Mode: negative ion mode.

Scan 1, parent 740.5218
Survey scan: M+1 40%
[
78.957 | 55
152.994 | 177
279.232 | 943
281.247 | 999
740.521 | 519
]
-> Ion C41H75NO8P-, likely [M-H]- of C41H76NO8P; structure open. RT 233 s. Energy setting: 30.
Fragment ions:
- 740.521 = precursor
- 281.247 = C18H33O2-
- 279.232 = C18H31O2-
- 152.994 = C3H6O5P-

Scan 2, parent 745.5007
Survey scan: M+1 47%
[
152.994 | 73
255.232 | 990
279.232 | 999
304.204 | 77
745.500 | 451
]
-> Level 3: PG 16:0_18:2 | C40H75O10P | [M-H]-. Chain lengths come from the fragments; sn-positions and double-bond positions are open. RT 238 s. Energy setting: 30.
Fragment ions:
- 745.500 = precursor
- 279.232 = C18H31O2-
- 255.232 = C16H31O2-
- 152.994 = C3H6O5P-

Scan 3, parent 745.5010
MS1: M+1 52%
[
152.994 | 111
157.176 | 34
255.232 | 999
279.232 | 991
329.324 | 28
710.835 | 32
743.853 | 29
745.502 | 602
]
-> PG 16:0_18:2, C40H75O10P, [M-H]-; phosphatidylglycerol (or its isomer BMP) by its class-specific fragments. Chain lengths come from the fragments; sn-positions and double-bond positions are open. RT 243 s. Energy setting: 30.
Fragment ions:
- 745.502 = precursor
- 279.232 = C18H31O2-
- 255.232 = C16H31O2-
- 152.994 = C3H6O5P-

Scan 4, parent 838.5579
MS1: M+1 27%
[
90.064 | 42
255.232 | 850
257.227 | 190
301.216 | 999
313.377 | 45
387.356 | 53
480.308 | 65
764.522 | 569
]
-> Lipid: PC 16:0_20:5 (C44H78NO8P, [M+CH3COO]-). RT 279 s. Energy setting: 30.
Fragment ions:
- 764.522 = C43H75NO8P- (C3H6O2 lost)
- 480.308 = C23H47NO7P-
- 301.216 = C20H29O2-
- 257.227 = C19H29-
- 255.232 = C16H31O2-

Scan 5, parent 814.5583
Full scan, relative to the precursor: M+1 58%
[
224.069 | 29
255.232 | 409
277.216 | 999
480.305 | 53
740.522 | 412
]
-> PC 16:0_18:3, C42H78NO8P, [M+CH3COO]-; phosphatidylcholine by its class-specific fragments. Double-bond positions are not determined. RT 286 s. Energy setting: 30.
Fragment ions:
- 740.522 = C41H75NO8P- (C3H6O2 lost)
- 480.305 = C23H47NO7P-
- 277.216 = C18H29O2-
- 255.232 = C16H31O2-

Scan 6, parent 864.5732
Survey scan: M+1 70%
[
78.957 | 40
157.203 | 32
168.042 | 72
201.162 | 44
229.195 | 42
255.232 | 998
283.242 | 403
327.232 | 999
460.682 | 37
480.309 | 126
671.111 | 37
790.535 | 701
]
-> Lipid: PC 16:0_22:6 (C46H80NO8P, [M+CH3COO]-). RT 289 s. Energy setting: 30.
Fragment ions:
- 790.535 = C45H77NO8P- (C3H6O2 lost)
- 327.232 = C22H31O2-
- 283.242 = C21H31-
- 255.232 = C16H31O2-
- 229.195 = C17H25-
- 168.042 = C4H11NO4P-

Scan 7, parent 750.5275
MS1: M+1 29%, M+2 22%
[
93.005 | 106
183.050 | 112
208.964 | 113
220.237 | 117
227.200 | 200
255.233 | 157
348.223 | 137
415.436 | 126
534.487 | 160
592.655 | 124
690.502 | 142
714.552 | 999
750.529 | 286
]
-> phosphatidylcholine; PC 14:0_16:0; C38H76NO8P; [M+HCOO]-. RT 295 s. Energy setting: 30.
Fragment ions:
- 750.529 = precursor
- 690.502 = C37H73NO8P- (C2H4O2 lost)
- 534.487 = C34H64NO3-
- 227.200 = C14H27O2-
- 183.050 = C5H11O7-

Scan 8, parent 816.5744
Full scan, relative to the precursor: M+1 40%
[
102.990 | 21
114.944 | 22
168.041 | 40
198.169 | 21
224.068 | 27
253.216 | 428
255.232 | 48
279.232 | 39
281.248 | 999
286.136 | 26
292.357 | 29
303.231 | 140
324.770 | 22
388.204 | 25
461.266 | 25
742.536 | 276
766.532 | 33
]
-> Fragments are those of a phosphatidylcholine. Mass fits PC 16:1_18:1, C42H80NO8P, as [M+CH3COO]-. Double-bond positions are not determined. RT 300 s. Energy setting: 30.
Fragment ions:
- 742.536 = C41H77NO8P- (C3H6O2 lost)
- 303.231 = C20H31O2-
- 281.248 = C18H33O2-
- 255.232 = C16H31O2-
- 253.216 = C16H29O2-
- 168.041 = C4H11NO4P-

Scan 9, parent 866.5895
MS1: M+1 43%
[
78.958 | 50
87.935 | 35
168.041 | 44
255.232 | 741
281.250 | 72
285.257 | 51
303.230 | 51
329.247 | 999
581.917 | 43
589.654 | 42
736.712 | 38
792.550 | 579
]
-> phosphatidylcholine; PC 16:0_22:5; C46H82NO8P; [M+CH3COO]-. RT 302 s. Energy setting: 30.
Fragment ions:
- 792.550 = C45H79NO8P- (C3H6O2 lost)
- 329.247 = C22H33O2-
- 303.230 = C20H31O2-
- 285.257 = C21H33-
- 255.232 = C16H31O2-
- 78.958 = O3P-

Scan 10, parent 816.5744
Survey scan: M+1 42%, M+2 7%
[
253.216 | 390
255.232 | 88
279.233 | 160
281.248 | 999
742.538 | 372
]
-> PC 16:1_18:1, C42H80NO8P, [M+CH3COO]-; phosphatidylcholine by its class-specific fragments. Double-bond positions are not determined. RT 303 s. Energy setting: 30.
Fragment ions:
- 742.538 = C41H77NO8P- (C3H6O2 lost)
- 281.248 = C18H33O2-
- 255.232 = C16H31O2-
- 253.216 = C16H29O2-

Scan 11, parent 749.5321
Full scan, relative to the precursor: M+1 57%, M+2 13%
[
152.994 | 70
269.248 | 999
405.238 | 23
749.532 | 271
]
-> PG 17:0_17:0, C40H79O10P, [M-H]-; phosphatidylglycerol (or its isomer BMP) by its class-specific fragments. RT 303 s. Energy setting: 30.
Fragment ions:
- 749.532 = precursor
- 269.248 = C17H33O2-

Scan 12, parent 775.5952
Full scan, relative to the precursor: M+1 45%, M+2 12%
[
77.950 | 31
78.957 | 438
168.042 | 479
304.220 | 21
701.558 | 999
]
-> Ion C42H84N2O8P-, likely [M+CH3COO]- of C40H81N2O6P; structure open. Likely class: Sphingolipids. RT 305 s. Energy setting: 30.
Fragment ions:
- 701.558 = C39H78N2O6P- (C3H6O2 lost)
- 168.042 = C4H11NO4P-

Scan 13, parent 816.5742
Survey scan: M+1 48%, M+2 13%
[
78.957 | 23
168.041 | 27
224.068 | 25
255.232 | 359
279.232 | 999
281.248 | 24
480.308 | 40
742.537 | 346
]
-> [M+CH3COO]- of PC 16:0_18:2, C42H80NO8P (rule-based lipid annotation). Chain lengths come from the fragments; sn-positions and double-bond positions are open. RT 308 s. Energy setting: 30.
Fragment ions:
- 742.537 = C41H77NO8P- (C3H6O2 lost)
- 480.308 = C23H47NO7P-
- 279.232 = C18H31O2-
- 255.232 = C16H31O2-

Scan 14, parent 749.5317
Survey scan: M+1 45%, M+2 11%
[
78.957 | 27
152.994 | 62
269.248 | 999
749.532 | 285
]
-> Fragments are those of a phosphatidylglycerol (or its isomer BMP). Mass fits PG 17:0_17:0, C40H79O10P, as [M-H]-. Branching and the place of the chain on the backbone are not determined. RT 308 s. Energy setting: 30.
Fragment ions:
- 749.532 = precursor
- 269.248 = C17H33O2-
- 152.994 = C3H6O5P-

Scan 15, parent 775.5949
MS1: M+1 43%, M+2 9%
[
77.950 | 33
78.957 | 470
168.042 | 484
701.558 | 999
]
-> Ion C42H84N2O8P-, likely [M+CH3COO]- of C40H81N2O6P; structure open. Likely class: Sphingolipids. RT 309 s. Energy setting: 30.
Fragment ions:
- 701.558 = C39H78N2O6P- (C3H6O2 lost)
- 168.042 = C4H11NO4P-

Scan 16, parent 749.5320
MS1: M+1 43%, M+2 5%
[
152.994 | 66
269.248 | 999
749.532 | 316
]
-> Level 3: PG 17:0_17:0 | C40H79O10P | [M-H]-. RT 311 s. Energy setting: 30.
Fragment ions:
- 749.532 = precursor
- 269.248 = C17H33O2-
- 152.994 = C3H6O5P-

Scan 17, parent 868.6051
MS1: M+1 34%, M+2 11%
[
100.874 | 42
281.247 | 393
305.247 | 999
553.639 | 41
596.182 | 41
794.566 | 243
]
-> Head-group and chain ions give phosphatidylcholine: PC 18:1_20:3, C46H84NO8P, [M+CH3COO]-. RT 321 s. Energy setting: 30.
Fragment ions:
- 794.566 = C45H81NO8P- (C3H6O2 lost)
- 305.247 = C20H33O2-
- 281.247 = C18H33O2-

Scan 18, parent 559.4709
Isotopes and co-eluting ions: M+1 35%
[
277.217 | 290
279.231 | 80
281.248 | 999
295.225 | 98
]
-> Composition C36H63O4-; not identified further. Likely class: Fatty Acyls. RT 323 s. Energy setting: 30.
Fragment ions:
- 295.225 = C18H31O3-
- 281.248 = C18H33O2-
- 279.231 = C18H31O2-
- 277.217 = C18H29O2-

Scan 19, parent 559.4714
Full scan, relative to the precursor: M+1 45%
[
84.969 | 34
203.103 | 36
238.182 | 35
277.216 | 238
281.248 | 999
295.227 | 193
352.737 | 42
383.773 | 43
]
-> Composition C36H63O4-; not identified further. RT 328 s. Energy setting: 30.
Fragment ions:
- 295.227 = C18H31O3-
- 281.248 = C18H33O2-
- 277.216 = C18H29O2-

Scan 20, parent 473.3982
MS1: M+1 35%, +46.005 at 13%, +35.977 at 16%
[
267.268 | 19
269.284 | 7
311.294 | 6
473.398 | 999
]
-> Ion C31H53O3-, likely [M-H]- of C31H54O3; structure open. Likely class: Fatty Acyls. RT 329 s. Energy setting: 30.
Candidates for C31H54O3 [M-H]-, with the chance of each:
- octadecyl 3-(3-tert-butyl-4-hydroxyphenyl)propanoate, CCCCCCCCCCCCCCCCCCOC(=O)CCc1ccc(O)c(C(C)(C)C)c1: 0.13
- something else: 0.87
Fragment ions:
- 473.398 = precursor
- 311.294 = C20H39O2-
- 269.284 = C18H37O-
- 267.268 = C18H35O-

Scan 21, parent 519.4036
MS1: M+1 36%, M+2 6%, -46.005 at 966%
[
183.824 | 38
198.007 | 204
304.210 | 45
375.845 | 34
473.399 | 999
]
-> Composition C32H55O5-; not identified further. RT 334 s. Energy setting: 30.
Fragment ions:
- 473.399 = C31H53O3- (CH2O2 lost)

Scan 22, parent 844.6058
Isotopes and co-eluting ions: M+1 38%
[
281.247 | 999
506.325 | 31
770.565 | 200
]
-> Composition C46H87NO10P-; not identified further. Likely class: Glycerophospholipids. RT 337 s. Energy setting: 30.
Fragment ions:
- 770.565 = C43H81NO8P- (C3H6O2 lost)
- 281.247 = C18H33O2-

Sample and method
Organism: Homo sapiens
Instrument: Thermo Q Exactive Plus Orbitrap
Sample metadata: time: time point 10; method: CSH, negative mode; material: jejunum lumen supernatant; factor: Time point 10
Data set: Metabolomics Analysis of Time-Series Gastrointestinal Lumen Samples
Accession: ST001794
